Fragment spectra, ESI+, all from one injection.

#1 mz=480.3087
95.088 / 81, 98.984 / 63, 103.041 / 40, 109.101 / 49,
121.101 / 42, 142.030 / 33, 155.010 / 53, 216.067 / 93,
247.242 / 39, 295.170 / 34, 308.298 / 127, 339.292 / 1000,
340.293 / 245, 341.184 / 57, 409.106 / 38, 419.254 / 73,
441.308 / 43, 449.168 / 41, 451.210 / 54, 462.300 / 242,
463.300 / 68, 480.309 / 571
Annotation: Main product ions: 462.300 C23H45NO6P+, 339.292 C21H39O3+. lysophosphatidylethanolamine; LPE 18:1; C23H46NO7P; [M+H]+. It comes off at 355 s.

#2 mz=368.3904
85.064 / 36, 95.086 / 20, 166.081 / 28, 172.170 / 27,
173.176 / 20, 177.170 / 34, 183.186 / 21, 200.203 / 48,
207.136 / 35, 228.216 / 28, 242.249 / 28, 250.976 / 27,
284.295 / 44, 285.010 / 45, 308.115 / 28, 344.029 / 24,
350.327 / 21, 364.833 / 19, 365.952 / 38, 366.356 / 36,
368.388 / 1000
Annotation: Unknown. It comes off at 532 s.

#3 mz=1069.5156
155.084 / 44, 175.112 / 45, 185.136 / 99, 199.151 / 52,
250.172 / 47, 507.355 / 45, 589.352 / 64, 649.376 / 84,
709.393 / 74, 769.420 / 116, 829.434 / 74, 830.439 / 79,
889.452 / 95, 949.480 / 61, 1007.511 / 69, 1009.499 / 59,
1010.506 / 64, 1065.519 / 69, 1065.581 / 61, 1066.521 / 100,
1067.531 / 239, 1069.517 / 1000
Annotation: Not annotated. It comes off at 400 s.

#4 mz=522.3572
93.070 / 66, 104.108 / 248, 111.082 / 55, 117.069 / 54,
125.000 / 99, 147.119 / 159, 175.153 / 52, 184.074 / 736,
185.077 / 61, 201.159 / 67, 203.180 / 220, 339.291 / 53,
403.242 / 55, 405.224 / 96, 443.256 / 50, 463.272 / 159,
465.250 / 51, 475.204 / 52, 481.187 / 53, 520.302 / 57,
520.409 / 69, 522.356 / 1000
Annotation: Fragments: 203.180 C15H23+, 184.074 C5H15NO4P+, 104.108 C5H14NO+. Level 3: LPC 18:1 | C26H52NO7P | [M+H]+. It comes off at 361 s.

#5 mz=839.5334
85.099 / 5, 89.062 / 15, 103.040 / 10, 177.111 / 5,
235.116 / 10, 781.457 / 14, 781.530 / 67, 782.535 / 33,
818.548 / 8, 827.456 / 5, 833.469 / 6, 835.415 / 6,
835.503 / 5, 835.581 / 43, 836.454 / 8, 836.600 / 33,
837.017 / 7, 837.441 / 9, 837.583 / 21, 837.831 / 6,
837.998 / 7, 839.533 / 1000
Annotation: No annotation. It comes off at 390 s.

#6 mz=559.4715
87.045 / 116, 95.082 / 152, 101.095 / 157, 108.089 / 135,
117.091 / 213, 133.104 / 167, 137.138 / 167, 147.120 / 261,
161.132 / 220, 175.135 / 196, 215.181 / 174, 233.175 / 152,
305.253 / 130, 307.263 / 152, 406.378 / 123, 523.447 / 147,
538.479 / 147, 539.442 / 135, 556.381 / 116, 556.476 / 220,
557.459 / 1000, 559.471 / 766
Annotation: Unknown. It comes off at 514 s.

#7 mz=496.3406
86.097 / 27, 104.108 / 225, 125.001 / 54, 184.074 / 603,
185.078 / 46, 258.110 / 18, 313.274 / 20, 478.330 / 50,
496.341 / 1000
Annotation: [M+H]+ of LPC 16:0, C24H50NO7P (rule-based lipid annotation). It comes off at 351 s.

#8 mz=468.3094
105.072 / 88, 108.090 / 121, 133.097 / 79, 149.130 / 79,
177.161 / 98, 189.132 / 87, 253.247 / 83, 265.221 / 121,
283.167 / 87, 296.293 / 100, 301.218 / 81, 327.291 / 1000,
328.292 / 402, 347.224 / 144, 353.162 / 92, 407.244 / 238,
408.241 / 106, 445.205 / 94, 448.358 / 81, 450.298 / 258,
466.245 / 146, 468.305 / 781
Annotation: Main product ions: 327.291 C20H39O3+, 301.218 C20H29O2+. Fragments are those of a lysophosphatidylethanolamine. Mass fits LPE 17:0, C22H46NO7P, as [M+H]+. It comes off at 365 s.

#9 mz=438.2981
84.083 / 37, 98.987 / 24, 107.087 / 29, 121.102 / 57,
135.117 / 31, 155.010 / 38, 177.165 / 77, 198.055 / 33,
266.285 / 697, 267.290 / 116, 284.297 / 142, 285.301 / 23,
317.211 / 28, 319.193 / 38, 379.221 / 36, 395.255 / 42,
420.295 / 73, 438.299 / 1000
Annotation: Peaks explained: 284.297 C18H38NO+, 266.285 C18H36N+. [M+H]+ of C21H44NO6P. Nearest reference: LPE O-16:1; the fit is partial. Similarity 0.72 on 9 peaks. It comes off at 358 s.

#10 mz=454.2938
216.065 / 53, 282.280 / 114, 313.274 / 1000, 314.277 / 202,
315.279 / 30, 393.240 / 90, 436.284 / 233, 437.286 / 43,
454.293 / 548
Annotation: Fragment formulas: 436.284 C21H43NO6P+, 313.274 C19H37O3+, 282.280 C18H36NO+. Lipid: LPE 16:0 (C21H44NO7P, [M+H]+). It comes off at 347 s.

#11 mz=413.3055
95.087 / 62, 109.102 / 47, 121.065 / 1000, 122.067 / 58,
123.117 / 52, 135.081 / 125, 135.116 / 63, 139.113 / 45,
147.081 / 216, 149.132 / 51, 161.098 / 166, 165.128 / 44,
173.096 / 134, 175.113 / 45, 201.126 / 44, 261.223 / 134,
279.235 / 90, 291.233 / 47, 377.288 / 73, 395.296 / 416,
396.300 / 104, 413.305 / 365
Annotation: Fragment formulas: 395.296 C27H39O2+, 161.098 C11H13O+, 147.081 C10H11O+, 121.065 C8H9O+. The ion is C27H41O3+. Confidence 1.00. It comes off at 398 s.

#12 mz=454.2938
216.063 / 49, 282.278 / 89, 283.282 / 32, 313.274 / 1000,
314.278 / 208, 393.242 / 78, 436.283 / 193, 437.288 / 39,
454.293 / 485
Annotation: Peaks explained: 436.283 C21H43NO6P+, 393.242 C19H38O6P+, 313.274 C19H37O3+. Lipid: LPE 16:0 (C21H44NO7P, [M+H]+). It comes off at 349 s.

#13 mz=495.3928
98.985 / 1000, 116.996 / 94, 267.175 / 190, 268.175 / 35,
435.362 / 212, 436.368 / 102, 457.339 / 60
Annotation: Not annotated. It comes off at 527 s.

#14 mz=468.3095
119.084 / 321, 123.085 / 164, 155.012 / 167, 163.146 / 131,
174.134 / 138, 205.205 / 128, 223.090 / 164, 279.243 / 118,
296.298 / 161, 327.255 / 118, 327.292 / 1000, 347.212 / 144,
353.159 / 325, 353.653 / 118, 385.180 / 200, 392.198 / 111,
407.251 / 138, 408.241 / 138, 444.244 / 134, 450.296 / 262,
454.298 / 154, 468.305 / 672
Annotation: Main product ions: 327.292 C20H39O3+, 155.012 C3H8O5P+. lysophosphatidylethanolamine; LPE 17:0; C22H46NO7P; [M+H]+. It comes off at 360 s.

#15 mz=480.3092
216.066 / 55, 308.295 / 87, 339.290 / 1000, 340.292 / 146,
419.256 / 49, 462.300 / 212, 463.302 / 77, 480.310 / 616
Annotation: Assigned ions: 462.300 C23H45NO6P+, 419.256 C21H40O6P+, 339.290 C21H39O3+, 308.295 C20H38NO+. [M+H]+ of LPE 18:1, C23H46NO7P (rule-based lipid annotation). It comes off at 356 s.

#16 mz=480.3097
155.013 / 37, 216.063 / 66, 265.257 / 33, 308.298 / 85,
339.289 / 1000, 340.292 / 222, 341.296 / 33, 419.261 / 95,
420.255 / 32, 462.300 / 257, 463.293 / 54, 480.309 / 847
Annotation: Assigned ions: 462.300 C23H45NO6P+, 308.298 C20H38NO+. Lipid: LPE 18:1 (C23H46NO7P, [M+H]+). It comes off at 357 s.

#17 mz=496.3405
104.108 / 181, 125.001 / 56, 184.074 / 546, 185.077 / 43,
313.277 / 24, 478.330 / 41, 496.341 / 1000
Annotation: Main product ions: 184.074 C5H15NO4P+, 125.001 C2H6O4P+, 104.108 C5H14NO+. [M+H]+ of LPC 16:0, C24H50NO7P (rule-based lipid annotation). It comes off at 352 s.

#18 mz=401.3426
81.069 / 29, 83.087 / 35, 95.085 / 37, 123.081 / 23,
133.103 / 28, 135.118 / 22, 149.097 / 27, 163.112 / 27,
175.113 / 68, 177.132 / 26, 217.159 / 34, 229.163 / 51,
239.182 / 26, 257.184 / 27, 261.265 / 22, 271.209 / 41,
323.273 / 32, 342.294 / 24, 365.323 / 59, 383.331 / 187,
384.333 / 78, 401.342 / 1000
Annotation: Peaks explained: 383.331 C27H43O+, 365.323 C27H41+, 175.113 C12H15O+. The ion is C27H45O2+. Confidence 1.00. It comes off at 485 s.
Ranked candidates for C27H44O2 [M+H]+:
alfacalcidol, C=C1C(=CC=C2CCCC3(C)C2CCC3C(C)CCCC(C)C)CC(O)CC1O, p=25%
7-Oxocholesterol, CC(C)CCCC(C)C1CCC2C3C(=O)C=C4CC(O)CCC4(C)C3CCC12C, p=11%
25-epoxycholesterol, CC(CCC1OC1(C)C)C1CCC2C3CC=C4CC(O)CCC4(C)C3CCC12C, p=7%
not listed, p=57%

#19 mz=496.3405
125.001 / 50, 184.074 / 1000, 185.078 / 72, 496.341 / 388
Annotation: Fragments: 184.074 C5H15NO4P+, 125.001 C2H6O4P+. The ion is C24H51NO7P+. Likely class: Glycerophospholipids. Confidence 0.99. It comes off at 345 s.

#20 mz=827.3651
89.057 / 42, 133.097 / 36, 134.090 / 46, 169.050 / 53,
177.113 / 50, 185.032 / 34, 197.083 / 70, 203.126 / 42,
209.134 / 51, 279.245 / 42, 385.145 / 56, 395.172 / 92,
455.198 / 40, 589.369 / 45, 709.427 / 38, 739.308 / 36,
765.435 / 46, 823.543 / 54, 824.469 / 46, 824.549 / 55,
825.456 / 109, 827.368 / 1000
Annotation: No confident match or formula. It comes off at 418 s.

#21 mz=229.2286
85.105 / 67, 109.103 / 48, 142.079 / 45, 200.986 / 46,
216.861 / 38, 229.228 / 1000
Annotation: Not annotated. It comes off at 348 s.

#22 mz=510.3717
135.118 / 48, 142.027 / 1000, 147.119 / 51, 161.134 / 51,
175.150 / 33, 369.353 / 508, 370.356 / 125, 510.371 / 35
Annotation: C29H52NO4P, [M+H]+: CC(C)CCCC(C)C1CCC2C3CC=C4CC(OP(=O)(O)OCCN)CCC4(C)C3CCC12C or an isomer (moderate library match). It comes off at 420 s.

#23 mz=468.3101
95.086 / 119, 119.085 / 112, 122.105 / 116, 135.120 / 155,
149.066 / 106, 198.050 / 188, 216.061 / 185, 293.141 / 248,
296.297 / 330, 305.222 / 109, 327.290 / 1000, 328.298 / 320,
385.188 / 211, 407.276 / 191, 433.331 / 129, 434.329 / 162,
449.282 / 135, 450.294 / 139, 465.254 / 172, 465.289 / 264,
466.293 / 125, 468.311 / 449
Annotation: Fragment formulas: 327.290 C20H39O3+, 296.297 C19H38NO+, 95.086 C7H11+. Fragments are those of a lysophosphatidylethanolamine. Mass fits LPE 17:0, C22H46NO7P, as [M+H]+. It comes off at 362 s.

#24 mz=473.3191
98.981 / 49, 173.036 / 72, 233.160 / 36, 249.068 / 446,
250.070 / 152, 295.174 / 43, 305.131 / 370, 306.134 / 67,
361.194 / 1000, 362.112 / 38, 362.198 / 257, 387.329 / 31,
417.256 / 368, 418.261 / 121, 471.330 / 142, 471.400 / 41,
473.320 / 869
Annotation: C29H46O3P+; most likely C29H45O3P as [M+H]+. No structure assigned. Confidence 0.91. It comes off at 503 s.
Ranked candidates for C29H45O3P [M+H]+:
CC(C)(C)c1ccc(OP(C)(=O)Oc2ccc(C(C)(C)C)cc2C(C)(C)C)c(C(C)(C)C)c1, p=25%
bis(2,4-ditert-butylphenyl) methyl phosphite, COP(Oc1ccc(C(C)(C)C)cc1C(C)(C)C)Oc1ccc(C(C)(C)C)cc1C(C)(C)C, p=14%
Cc1cc(C(C)(C)C)c(OP(O)Oc2ccc(C(C)(C)C)cc2C(C)(C)C)c(C(C)(C)C)c1, p=11%
not listed, p=50%

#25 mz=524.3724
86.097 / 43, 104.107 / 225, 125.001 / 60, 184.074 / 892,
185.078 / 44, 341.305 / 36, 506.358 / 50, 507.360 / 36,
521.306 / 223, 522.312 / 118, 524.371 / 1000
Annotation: Main product ions: 184.074 C5H15NO4P+, 125.001 C2H6O4P+, 104.107 C5H14NO+. [M+H]+ of LPC 18:0, C26H54NO7P (rule-based lipid annotation). It comes off at 386 s.

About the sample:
Organism: Homo sapiens
Instrument: maXis impact HD
Run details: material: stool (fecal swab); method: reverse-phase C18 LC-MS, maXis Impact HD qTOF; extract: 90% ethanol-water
Title: American Gut Phase 1 - Metabolomics
Keywords: human, stool, fecal, metabolome
Repository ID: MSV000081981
